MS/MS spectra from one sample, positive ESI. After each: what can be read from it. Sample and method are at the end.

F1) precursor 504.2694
504.2688 100 C26H38N3O7+ precursor
502.2541 5
487.2402 4
310.2150 6
293.1859 2 C16H25N2O3+
266.1370 5 C9H20N3O6+
253.1282 8
252.1236 47 C13H18NO4+
236.1280 4 C13H18NO3+
223.1143 6
222.1134 44 C12H16NO3+
207.0635 7 C6H11N2O6+
175.0402 4 C10H7O3+
165.0570 3
153.0558 10 C8H9O3+
123.0461 3 C7H7O2+
112.1117 2 C7H14N+
100.0772 2 C5H10NO+
Annotation: C26H38N3O7+; most likely C26H37N3O7 as [M+H]+. No structure assigned. It comes off at 147 s.
Structure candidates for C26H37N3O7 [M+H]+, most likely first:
COc1cc(CCC(=O)NCCCCNCCCNC(=O)CCc2ccc(O)c(O)c2)cc(O)c1O (in silico): 0.08
COc1c(O)ccc(CCC(=O)NCCCCNCCCNC(=O)CCc2ccc(O)c(O)c2)c1O (in silico): 0.03
COc1cc(CCC(=O)NCCCNCCCCNC(=O)CCc2ccc(O)c(O)c2)cc(O)c1O (in silico): 0.03
something else: 0.86

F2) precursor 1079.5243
575.3547 20
557.3441 18
415.3178 20
413.3033 48 C27H41O3+
397.3042 21
396.2953 32
395.2930 100 C27H39O2+
378.2837 27
377.2837 57 C27H37O+
299.2364 22 C21H31O+
283.2404 14 C21H31+
282.2299 11
281.2276 71 C21H29+
271.2043 21 C19H27O+
270.1922 18
269.1899 61 C19H25O+
253.1933 17
251.1783 89 C19H23+
211.1477 18 C16H19+
209.1319 12 C16H17+
171.1163 12 C13H15+
163.0611 53 C6H11O5+
159.1169 15 C12H15+
147.1158 20 C11H15+
145.1011 11 C11H13+
145.0509 53 C6H9O4+
127.0397 31 C6H7O3+
115.0754 25 C6H11O2+
Annotation: Composition C51H83O24+; not identified further. It comes off at 177 s.

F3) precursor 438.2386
438.2379 78 C25H32N3O4+ precursor
423.2147 5
422.2149 13
421.2112 50 C25H29N2O4+ (loss of NH3)
420.2277 5 C25H30N3O3+ (loss of H2O)
294.2085 4
293.2046 19
292.2013 85 C16H26N3O2+ (loss of C9H6O2)
276.1770 2
275.1763 21 C16H23N2O2+ (loss of C9H9NO2)
274.1883 7
247.1425 4 C14H19N2O2+ (loss of C11H13NO2)
221.1310 5 C12H17N2O2+
219.1199 4
218.1179 30 C13H16NO2+
206.1067 3
205.1052 13
204.1017 97 C12H14NO2+
203.1159 3
148.0480 15
147.0447 100 C9H7O2+
146.1644 4
129.1398 3
119.0490 6 C8H7O+
Annotation: Composition C25H32N3O4+; not identified further. It comes off at 175 s.

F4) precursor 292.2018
292.2030 6 C16H26N3O2+ precursor
276.1823 2
275.1765 15 C16H23N2O2+ (loss of NH3)
221.1245 2
205.1045 10
204.1020 65 C12H14NO2+ (loss of C4H12N2)
149.0495 2
148.0480 8
147.0447 100 C9H7O2+ (loss of C7H19N3)
146.1652 4
129.1386 4
119.0515 6
Annotation: C16H26N3O2+; most likely C16H25N3O2 as [M+H]+. No structure assigned. It comes off at 32 s.
Structure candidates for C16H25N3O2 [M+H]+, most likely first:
p-Coumaroyl spermidine, NCCCNCCCCNC(=O)C=Cc1ccc(O)cc1: 0.18
NCCCCNCCCNC(=O)C=Cc1ccc(O)cc1 (in silico): 0.16
something else: 0.66

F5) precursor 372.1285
337.0891 2
255.0174 3
237.0067 3
185.0141 2
164.0423 6
163.0395 100 C9H7O3+
145.0287 13 C9H5O2+
135.0448 11 C8H7O2+
117.0338 3
Annotation: C16H22NO9+; most likely C16H18O9 as [M+NH4]+. No structure assigned. It comes off at 126 s.
Structure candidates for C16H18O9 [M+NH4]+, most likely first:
Chlorogenic Acid, O=C(C=Cc1ccc(O)c(O)c1)OC1CC(O)(C(=O)O)CC(O)C1O: 0.10
something else: 0.90

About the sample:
Species: Solanum lycopersicum
Instrument: maXis
Material: flower
Method: maXis QTOF, C18, positive mode
Title: 3D Nightshade MaXis
Accession: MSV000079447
